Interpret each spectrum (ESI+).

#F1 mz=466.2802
448.2696 (100, C25H38NO6+ (loss of H2O)), 466.2800 (68, C25H40NO7+ precursor), 274.1800 (27, C17H24NO2+), 102.0554 (15, C4H8NO2+), 234.1491 (12, C14H20NO2+), 84.0450 (12, C4H6NO+), 124.0760 (9, C7H10NO+), 142.0864 (9, C7H12NO2+), 119.0859 (6, C9H11+), 431.2025 (6), 222.1493 (6, C13H20NO2+), 125.0600 (5, C7H9O2+), 107.0861 (5, C8H11+), 449.2195 (5), 81.0705 (4, C6H9+), 95.0860 (4, C7H11+), 159.1172 (4, C12H15+), 413.1908 (4), 133.1015 (4), 385.1996 (4), 145.1018 (4), 161.0960 (4), 121.1014 (4), 157.1010 (4), 93.0704 (3), 135.0807 (3), 85.0653 (3), 147.1169 (3), 111.0445 (3), 95.0496 (3), 109.0652 (3), 128.0705 (3), 185.1318 (3), 403.2158 (3), 97.0653 (3), 149.0963 (3)
ID: Composition C25H40NO7+; not identified further. Estimated probability 1.00. Retention 7.8 min.

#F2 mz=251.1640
251.1644 (100, C15H23O3+ precursor), 177.0910 (83, C11H13O2+ (loss of C4H10O)), 205.1588 (53, C14H21O+ (loss of CH2O2)), 233.1536 (32, C15H21O2+ (loss of H2O)), 135.0805 (26, C9H11O+), 187.1482 (23, C14H19+ (loss of CH2O2 + H2O)), 145.1012 (22), 191.1431 (21, C13H19O+ (loss of C2H4O2)), 107.0859 (19, C8H11+), 121.1014 (17), 149.0961 (15, C10H13O+), 209.1172 (14, C12H17O3+ (loss of C3H6)), 215.1431 (14, C15H19O+ (loss of 2 H2O)), 163.1118 (13, C11H15O+ (loss of C4H8O2)), 137.0961 (13, C9H13O+), 147.1169 (12, C11H15+), 109.1015 (12, C8H13+), 133.1013 (12), 173.1325 (11, C13H17+ (loss of C2H6O3)), 191.1068 (11, C12H15O2+ (loss of C3H8O)), 193.0860 (11, C11H13O3+ (loss of C4H10)), 95.0860 (11, C7H11+), 131.0857 (10, C10H11+), 159.0804 (9), 93.0704 (9, C7H9+), 125.0235 (9, C6H5O3+), 121.0650 (9, C8H9O+), 119.0858 (8, C9H11+), 105.0703 (8, C8H9+), 123.0807 (7, C8H11O+), 173.0962 (7, C12H13O+ (loss of C3H10O2)), 109.0652 (6, C7H9O+), 81.0705 (6, C6H9+), 97.0652 (6, C6H9O+), 83.0861 (5, C6H11+), 149.0598 (5, C9H9O2+)
ID: Composition C15H23O3+; not identified further. Estimated probability 1.00. Retention 7.7 min.

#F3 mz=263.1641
263.1645 (100, C16H23O3+ precursor), 245.1539 (23, C16H21O2+ (loss of H2O)), 149.0962 (18, C10H13O+), 119.0858 (16, C9H11+), 161.0962 (16, C11H13O+), 147.0804 (14, C10H11O+), 203.1431 (14, C14H19O+ (loss of C2H4O2)), 121.1014 (14), 133.1012 (13), 99.0445 (13), 245.1176 (13), 217.1224 (13), 203.1063 (13, C13H15O2+ (loss of C3H8O)), 137.0962 (13, C9H13O+), 159.1169 (12, C12H15+), 107.0860 (10, C8H11+), 185.1327 (10, C14H17+ (loss of C2H6O3)), 105.0703 (10, C8H9+), 189.0911 (10, C12H13O2+ (loss of C4H10O)), 93.0703 (10, C7H9+), 135.0805 (9, C9H11O+), 81.0705 (9, C6H9+), 227.1429 (9, C16H19O+ (loss of 2 H2O)), 83.0497 (9), 157.1015 (9), 175.1118 (8, C12H15O+ (loss of C4H8O2)), 217.1584 (8, C15H21O+ (loss of CH2O2)), 145.1013 (8), 199.1483 (7, C15H19+ (loss of CH2O2 + H2O)), 207.1015 (7), 187.1119 (7, C13H15O+ (loss of C3H8O2)), 143.0856 (7, C11H11+), 179.1068 (7), 131.0854 (7, C10H11+), 121.0652 (7, C8H9O+), 147.1169 (7, C11H15+)
ID: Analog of Damsin (C=C1C(=O)OC2C1CCC(C)C1CCC(=O)C12C); mass difference +14.0157, +CH2. 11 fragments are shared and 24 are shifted. That gives C16H22O3 ([M+H]+). The scaffold is a hypothesis. Retention 7.9 min.

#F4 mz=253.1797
179.1066 (100, C11H15O2+ (loss of C4H10O)), 207.1743 (21, C14H23O+ (loss of CH2O2)), 123.1170 (14, C9H15+), 235.1692 (12, C15H23O2+ (loss of H2O)), 137.0961 (11, C9H13O+), 253.1798 (10, C15H25O3+ precursor), 189.1637 (7, C14H21+ (loss of CH2O2 + H2O)), 109.1015 (7, C8H13+), 151.1118 (6, C10H15O+), 133.1013 (6), 95.0860 (5, C7H11+), 119.0858 (4, C9H11+), 107.0858 (4, C8H11+), 81.0705 (4), 165.0910 (4), 151.0754 (4), 123.0807 (3), 217.1587 (3), 193.1223 (3), 83.0497 (3), 175.1482 (3), 121.1013 (3), 147.1168 (3), 83.0861 (2), 149.1324 (2), 105.0702 (2), 111.0807 (2), 221.1172 (2)
ID: Ion C15H25O3+, likely [M+H]+ of C15H24O3; structure open. Estimated probability 0.96. Retention 7.8 min.

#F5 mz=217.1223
171.1169 (100, C13H15+ (loss of CH2O2)), 217.1219 (99, C14H17O2+ precursor), 143.0856 (53, C11H11+ (loss of C3H6O2)), 199.1116 (33, C14H15O+ (loss of H2O)), 157.1012 (27), 131.0858 (25, C10H11+ (loss of C4H6O2)), 129.0700 (24, C10H9+ (loss of C4H8O2)), 189.1276 (20, C13H17O+ (loss of CO)), 145.1011 (20), 175.1116 (20, C12H15O+ (loss of C2H2O)), 105.0703 (17, C8H9+), 119.0859 (16, C9H11+ (loss of C5H6O2)), 173.1322 (16, C13H17+ (loss of CO2)), 156.0934 (15, C12H12+•), 93.0703 (14, C7H9+), 133.1012 (14), 81.0706 (13, C6H9+), 91.0548 (13, C7H7+), 149.0963 (12, C10H13O+ (loss of C4H4O)), 107.0859 (12, C8H11+), 128.0621 (12, C10H8+•), 161.0964 (12, C11H13O+ (loss of C3H4O)), 79.0549 (12, C6H7+), 175.0752 (11, C11H11O2+ (loss of C3H6)), 117.0700 (11, C9H9+), 199.0747 (10), 121.1010 (10), 171.0800 (10, C12H11O+ (loss of C2H6O)), 159.1158 (9), 147.0806 (9, C10H11O+ (loss of C4H6O)), 159.0805 (7, C11H11O+ (loss of C3H6O)), 189.0908 (7, C12H13O2+ (loss of C2H4)), 135.0803 (7, C9H11O+ (loss of C5H6O)), 142.0775 (6), 179.1064 (6, C11H15O2+ (loss of C3H2)), 115.0541 (6, C9H7+)
ID: Composition C14H17O2+; not identified further. Estimated probability 1.00. Retention 7.8 min.

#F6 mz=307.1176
99.0445 (100, C5H7O2+), 289.1792 (30), 251.1278 (25, C14H19O4+ (loss of C2O2)), 205.0861 (17, C12H13O3+), 233.1173 (15, C14H17O3+ (loss of C2H2O3)), 109.0652 (11, C7H9O+), 161.0962 (10, C11H13O+), 151.0755 (10, C9H11O2+), 107.0495 (10, C7H7O+), 189.1275 (9, C13H17O+), 133.1014 (9), 191.1431 (8, C13H19O+), 271.1689 (8), 289.1436 (8), 109.1015 (8, C8H13+), 81.0705 (8, C6H9+), 159.0804 (7, C11H11O+), 191.0701 (7, C11H11O3+), 135.0806 (7, C9H11O+), 137.0598 (7, C8H9O2+), 159.1168 (7, C12H15+), 173.1325 (7, C13H17+), 119.0857 (7, C9H11+), 187.0757 (7, C12H11O2+), 107.0859 (7, C8H11+), 145.0649 (7, C10H9O+), 289.1071 (7, C16H17O5+ (loss of H2O)), 213.1273 (6), 177.0914 (6, C11H13O2+), 261.1486 (6), 163.0753 (6, C10H11O2+), 145.1012 (6), 149.0963 (6, C10H13O+), 121.1014 (6), 209.1534 (6), 171.1167 (6, C13H15+)
ID: Composition C16H19O6+; not identified further. Estimated probability 0.98. Retention 7.7 min.

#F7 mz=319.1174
273.1123 (100, C16H17O4+ (loss of CH2O2)), 259.0965 (66, C15H15O4+ (loss of C2H4O2)), 319.1173 (27, C17H19O6+ precursor), 213.0913 (21, C14H13O2+), 173.0963 (17, C12H13O+), 301.1801 (17), 301.1072 (17, C17H17O5+ (loss of H2O)), 231.1018 (16, C14H15O3+ (loss of C3H4O3)), 185.0962 (16, C13H13O+), 301.1434 (16), 167.0708 (15, C9H11O3+), 217.0862 (13, C13H13O3+), 241.0858 (13, C15H13O3+ (loss of C2H6O3)), 255.1015 (12, C16H15O3+ (loss of CH2O2 + H2O)), 145.1013 (12), 171.0805 (12, C12H11O+), 227.1071 (12, C15H15O2+ (loss of C2H4O4)), 199.1116 (11, C14H15O+), 157.1012 (11), 273.1475 (11), 135.0805 (10, C9H11O+), 171.1167 (10, C13H15+), 245.1168 (10), 143.0855 (9, C11H11+), 159.0804 (9, C11H11O+), 107.0859 (9, C8H11+), 159.1172 (8, C12H15+), 255.1381 (8), 125.0597 (8, C7H9O2+), 121.0651 (8, C8H9O+), 109.0651 (8, C7H9O+), 189.0913 (8, C12H13O2+), 123.0807 (8, C8H11O+), 151.0754 (8, C9H11O2+), 93.0704 (8, C7H9+), 133.1013 (8)
ID: Ion C17H19O6+, likely [M+H]+ of C17H18O6; structure open. Estimated probability 0.84. Retention 7.9 min.

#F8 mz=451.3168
100.0762 (100, C5H10NO+), 168.1384 (73, C10H18NO+), 271.2017 (47, C14H27N2O3+), 186.1126 (35, C9H16NO3+), 81.0705 (33, C6H9+), 407.3271 (31, C24H43N2O3+ (loss of CO2)), 126.0916 (26, C7H12NO+), 185.1286 (20, C9H17N2O2+), 203.1393 (18, C9H19N2O3+), 365.3163 (13, C22H41N2O2+ (loss of C3H2O3)), 144.0656 (13, C6H10NO3+), 95.0861 (11, C7H11+), 451.3184 (10, C25H43N2O5+ precursor), 125.1074 (7, C7H13N2+), 143.1181 (6, C7H15N2O+), 194.1173 (5, C11H16NO2+), 79.0550 (5, C6H7+), 211.1806 (4, C12H23N2O+), 315.1924 (4, C15H27N2O5+), 93.0705 (3), 109.1016 (3), 95.0496 (3), 297.1808 (3), 433.3058 (3), 133.1013 (3), 119.0854 (3), 107.0859 (3), 159.1171 (3), 415.2171 (3), 212.1288 (2), 83.0497 (2), 105.0703 (2), 109.0651 (2), 135.0807 (2), 121.1016 (2), 123.0807 (2)
ID: Ion C25H43N2O5+, likely [M+H]+ of C25H42N2O5; structure open. Estimated probability 0.87. Retention 7.7 min.

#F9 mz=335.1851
233.1172 (100, C14H17O3+), 335.1857 (85, C19H27O5+ precursor), 97.0289 (65, C5H5O2+), 317.1752 (64, C19H25O4+ (loss of H2O)), 271.1698 (28, C18H23O2+ (loss of CH2O2 + H2O)), 205.1224 (26, C13H17O2+), 247.1332 (24, C15H19O3+ (loss of C4H8O2)), 289.1803 (23, C18H25O3+ (loss of CH2O2)), 149.0598 (22, C9H9O2+), 119.0859 (22, C9H11+), 299.1647 (21, C19H23O3+ (loss of 2 H2O)), 317.2361 (20), 107.0859 (20, C8H11+), 121.1014 (20), 261.1701 (19), 159.1170 (19, C12H15+), 219.1016 (18, C13H15O3+), 123.0805 (17, C8H11O+), 93.0704 (17, C7H9+), 121.0651 (17, C8H9O+), 145.1014 (16), 81.0705 (16, C6H9+), 157.1011 (15), 133.1012 (15), 243.1378 (15, C16H19O2+ (loss of C3H8O3)), 317.1380 (14), 171.1168 (14, C13H15+), 173.0966 (14, C12H13O+), 215.1429 (14, C15H19O+), 303.1599 (14, C18H23O4+ (loss of CH4O)), 95.0860 (13, C7H11+), 109.0650 (13, C7H9O+), 105.0702 (13, C8H9+), 257.1536 (13, C17H21O2+ (loss of C2H6O3)), 131.0856 (13, C10H11+), 129.0547 (13, C6H9O3+)
ID: Composition C19H27O5+; not identified further. Estimated probability 1.00. Retention 7.9 min.

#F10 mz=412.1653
412.1653 (100, C25H22N3O3+ precursor), 278.1286 (82, C17H16N3O+ (piece *Nc1ncc(-c2ccc(O)cc2)nc1Cc1ccccc1)), 107.0495 (44, C7H7O+ hydroxybenzyl), 200.0817 (18, C11H10N3O+), 288.1129 (11), 261.1021 (8, C17H13N2O+ (piece *c1ncc(-c2ccc(O)cc2)nc1Cc1ccccc1)), 91.0547 (4, C7H7+ benzyl/tropylium), 394.1546 (3), 173.0709 (2)
ID: C25H21N3O3, seen as [M+H]+. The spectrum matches Coelenteramide, O=C(Cc1ccc(O)cc1)Nc1ncc(-c2ccc(O)cc2)nc1Cc1ccccc1 (MSI level 2). Retention 7.9 min.

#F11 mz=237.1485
219.1378 (100, C14H19O2+ (loss of H2O)), 173.1324 (67, C13H17+ (loss of CH2O2 + H2O)), 145.1011 (17), 131.0856 (13, C10H11+), 191.1430 (11, C13H19O+ (loss of CH2O2)), 119.0857 (4, C9H11+), 237.1480 (4, C14H21O3+ precursor), 147.1168 (3), 133.1012 (3), 158.1089 (2), 105.0701 (2)
ID: Ion C14H21O3+, likely [M+H]+ of C14H20O3; structure open. Estimated probability 0.97. Retention 7.8 min.

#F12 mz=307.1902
307.1898 (100, C18H27O4+ precursor), 99.0445 (92, C5H7O2+), 289.1793 (31), 251.1277 (21, C14H19O4+ (loss of C4H8)), 233.1171 (13, C14H17O3+ (loss of C4H10O)), 109.0652 (10, C7H9O+), 161.0962 (10, C11H13O+), 271.1691 (9, C18H23O2+ (loss of 2 H2O)), 155.1066 (9, C9H15O2+), 133.1013 (9), 145.1013 (8), 191.1431 (8, C13H19O+), 119.0857 (8, C9H11+), 189.1275 (8, C13H17O+), 205.1224 (7, C13H17O2+), 107.0859 (7, C8H11+), 261.1489 (7, C16H21O3+ (loss of C2H6O)), 95.0860 (7, C7H11+), 171.1167 (7, C13H15+), 173.1324 (6, C13H17+), 159.1167 (6, C12H15+), 153.0911 (6, C9H13O2+), 191.1067 (6, C12H15O2+), 231.1380 (6, C15H19O2+ (loss of C3H8O2)), 243.1382 (6, C16H19O2+ (loss of C2H8O2)), 213.1276 (6, C15H17O+ (loss of C3H10O3)), 97.0654 (6, C6H9O+), 187.1117 (6, C13H15O+), 81.0704 (5, C6H9+), 151.0756 (5, C9H11O2+), 83.0497 (5, C5H7O+), 105.0702 (5, C8H9+), 135.0806 (5, C9H11O+), 121.1013 (5), 163.1114 (5, C11H15O+), 209.1535 (5, C13H21O2+ (loss of C5H6O2))
ID: Composition C18H27O4+; not identified further. Estimated probability 1.00. Retention 7.9 min.

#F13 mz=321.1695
321.1695 (100, C18H25O5+ precursor), 303.1591 (60, C18H23O4+ (loss of H2O)), 257.1537 (39, C17H21O2+ (loss of CH2O2 + H2O)), 261.1486 (34, C16H21O3+ (loss of C2H4O2)), 275.1644 (33, C17H23O3+ (loss of CH2O2)), 285.1484 (31, C18H21O3+ (loss of 2 H2O)), 243.1381 (30, C16H19O2+ (loss of C2H6O3)), 201.0909 (27, C13H13O2+), 107.0860 (26, C8H11+), 145.1013 (23), 161.0963 (23, C11H13O+), 159.1169 (23, C12H15+), 203.1066 (21, C13H15O2+), 215.1431 (20, C15H19O+), 171.1172 (19, C13H15+), 119.0859 (19, C9H11+), 133.1013 (18), 109.0652 (18, C7H9O+), 173.0962 (18, C12H13O+), 121.1015 (18), 219.1018 (17, C13H15O3+), 175.1120 (17, C12H15O+), 159.0807 (17, C11H11O+), 157.1013 (17), 245.1174 (17, C15H17O3+ (loss of C3H8O2)), 173.1326 (17, C13H17+), 151.0754 (16, C9H11O2+), 201.1274 (16, C14H17O+), 105.0703 (16, C8H9+), 125.0963 (16, C8H13O+), 81.0706 (15, C6H9+), 217.1228 (15, C14H17O2+), 95.0860 (15, C7H11+), 229.1583 (15), 131.0857 (14, C10H11+), 93.0704 (14, C7H9+)
ID: Ion C18H25O5+, likely [M+H]+ of C18H24O5; structure open. Estimated probability 0.89. Retention 7.7 min.

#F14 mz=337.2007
235.1328 (100, C14H19O3+), 337.2007 (94, C19H29O5+ precursor), 151.0753 (39, C9H11O2+), 97.0289 (29, C5H5O2+), 207.1379 (20, C13H19O2+), 189.1273 (12, C13H17O+), 305.1744 (9), 175.1117 (7, C12H15O+), 217.1224 (5, C14H17O2+), 161.0959 (5, C11H13O+), 319.1903 (5, C19H27O4+ (loss of H2O)), 129.0547 (5, C6H9O3+), 123.0806 (4, C8H11O+), 179.0703 (4, C10H11O3+), 133.1013 (3), 119.0858 (3), 249.1118 (3), 171.1167 (2), 81.0705 (2), 173.1324 (2), 287.1642 (2), 319.1535 (2), 231.1015 (2), 189.0914 (2), 105.0703 (2), 109.0650 (2), 231.1374 (2)
ID: Ion C19H29O5+, likely [M+H]+ of C19H28O5; structure open. Estimated probability 0.84. Retention 7.9 min.

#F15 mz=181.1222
181.1223 (100, C11H17O2+ precursor), 135.1169 (24, C10H15+ (loss of CH2O2)), 163.1117 (20, C11H15O+ (loss of H2O)), 107.0859 (12, C8H11+ (loss of C3H6O2)), 121.1014 (8), 95.0860 (6, C7H11+ (loss of C4H6O2)), 145.1012 (6), 93.0704 (4, C7H9+ (loss of C4H8O2)), 139.0753 (4, C8H11O2+ (loss of C3H6)), 125.0599 (2, C7H9O2+ (loss of C4H8)), 81.0705 (2, C6H9+), 123.0806 (2, C8H11O+ (loss of C3H6O)), 119.0857 (2, C9H11+ (loss of C2H6O2)), 153.1274 (1, C10H17O+ (loss of CO)), 79.0548 (1, C6H7+), 121.0650 (1, C8H9O+ (loss of C3H8O)), 109.1014 (1, C8H13+ (loss of C3H4O2)), 137.1324 (1, C10H17+ (loss of CO2)), 91.0547 (1, C7H7+ (loss of C4H10O2)), 105.0701 (1, C8H9+ (loss of C3H8O2)), 97.0652 (1, C6H9O+ (loss of C5H8O)), 95.0497 (1), 83.0497 (1)
ID: Dihydroactinidiolide, C11H16O2, [M+H]+, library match (level 2). SMILES C1CCC2(C)OC(=O)C=C2C1(C)C. Retention 7.8 min.

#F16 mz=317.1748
317.1747 (100, C19H25O4+ precursor), 201.1276 (59, C14H17O+), 159.1170 (49, C12H15+), 299.1643 (42, C19H23O3+ (loss of H2O)), 197.1326 (35, C15H17+), 157.1012 (33), 257.1537 (32, C17H21O2+ (loss of C2H4O2)), 189.1274 (31, C13H17O+), 215.1431 (30, C15H19O+), 213.1275 (26, C15H17O+), 219.1014 (26, C13H15O3+ (loss of C6H10O)), 271.1694 (25, C18H23O2+ (loss of CH2O2)), 145.1011 (20), 155.0855 (20, C12H11+), 105.0703 (20, C8H9+), 131.0859 (19, C10H11+), 107.0860 (18, C8H11+), 171.1169 (18, C13H15+), 239.1435 (17, C17H19O+ (loss of C2H6O3)), 104.1073 (17), 299.2008 (17), 119.0858 (17, C9H11+), 143.0857 (17, C11H11+), 147.1167 (15, C11H15+), 159.0803 (15, C11H11O+), 183.1165 (15, C14H15+), 169.1015 (15, C13H13+), 173.0961 (15, C12H13O+), 161.0959 (15, C11H13O+), 133.1015 (15), 281.1538 (14, C19H21O2+ (loss of 2 H2O)), 175.1121 (14, C12H15O+), 285.1490 (14, C18H21O3+ (loss of CH4O)), 211.1485 (14, C16H19+), 299.1289 (14), 151.1118 (13, C10H15O+)
ID: Composition C19H25O4+; not identified further. Estimated probability 1.00. Retention 7.7 min.

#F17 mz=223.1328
125.0963 (100, C8H13O+ (loss of C5H6O2)), 107.0859 (78, C8H11+), 85.0290 (65, C4H5O2+), 223.1328 (64, C13H19O3+ precursor), 181.1224 (55, C11H17O2+ (loss of C2H2O)), 139.1118 (44, C9H15O+ (loss of C4H4O2)), 83.0862 (30, C6H11+), 149.0234 (22), 191.1067 (14, C12H15O2+ (loss of CH4O)), 165.0911 (14, C10H13O2+ (loss of C3H6O)), 163.1118 (13, C11H15O+ (loss of C2H4O2)), 139.0755 (12, C8H11O2+ (loss of C5H8O)), 121.1014 (11), 83.0498 (10, C5H7O+), 205.1225 (9, C13H17O2+ (loss of H2O)), 145.1012 (7), 97.0290 (6, C5H5O2+), 135.1169 (6, C10H15+ (loss of C3H4O3)), 81.0705 (5, C6H9+), 159.1169 (5, C12H15+ (loss of CH2O2 + H2O)), 141.0548 (5, C7H9O3+ (loss of C6H10)), 177.1274 (5, C12H17O+ (loss of CH2O2)), 125.0602 (5, C7H9O2+ (loss of C6H10O)), 123.0807 (4, C8H11O+), 99.0446 (4, C5H7O2+), 109.1016 (4, C8H13+), 95.0860 (4, C7H11+), 79.0548 (4, C6H7+), 93.0704 (4, C7H9+), 105.0703 (4), 119.0856 (4), 167.0706 (3), 163.0754 (3), 91.0548 (3), 137.0961 (3), 149.0598 (3)
ID: Composition C13H19O3+; not identified further. Estimated probability 1.00. Retention 7.9 min.

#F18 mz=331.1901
331.1894 (100, C20H27O4+ precursor), 313.1805 (18, C20H25O3+ (loss of H2O)), 107.0859 (13, C8H11+), 125.0963 (13, C8H13O+), 207.1013 (12, C12H15O3+), 177.0897 (11), 313.1449 (10), 229.1229 (9, C15H17O2+), 95.0861 (8, C7H11+), 161.0962 (8, C11H13O+), 285.1856 (8, C19H25O2+ (loss of CH2O2)), 285.1493 (8, C18H21O3+ (loss of C2H6O)), 81.0706 (7, C6H9+), 169.1013 (7, C13H13+), 105.0703 (7, C8H9+), 143.0856 (7, C11H11+), 295.1699 (7, C20H23O2+ (loss of 2 H2O)), 145.1013 (7), 157.1013 (6), 195.0810 (6), 109.1017 (6, C8H13+), 173.0963 (6, C12H13O+), 211.1123 (6, C15H15O+), 225.1273 (6, C16H17O+), 135.0804 (6, C9H11O+), 171.1166 (6, C13H15+), 93.0704 (6, C7H9+), 187.1121 (6, C13H15O+), 167.0852 (6, C13H11+), 267.1730 (5), 133.1012 (5), 185.0963 (5, C13H13O+), 271.1676 (5), 95.0498 (5, C6H7O+), 267.1397 (5), 159.1169 (5, C12H15+)
ID: Composition C20H27O4+; not identified further. Estimated probability 1.00. Retention 7.9 min.

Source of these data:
Source given for the study: environmental samples
MS platform: Q Exactive
Preparation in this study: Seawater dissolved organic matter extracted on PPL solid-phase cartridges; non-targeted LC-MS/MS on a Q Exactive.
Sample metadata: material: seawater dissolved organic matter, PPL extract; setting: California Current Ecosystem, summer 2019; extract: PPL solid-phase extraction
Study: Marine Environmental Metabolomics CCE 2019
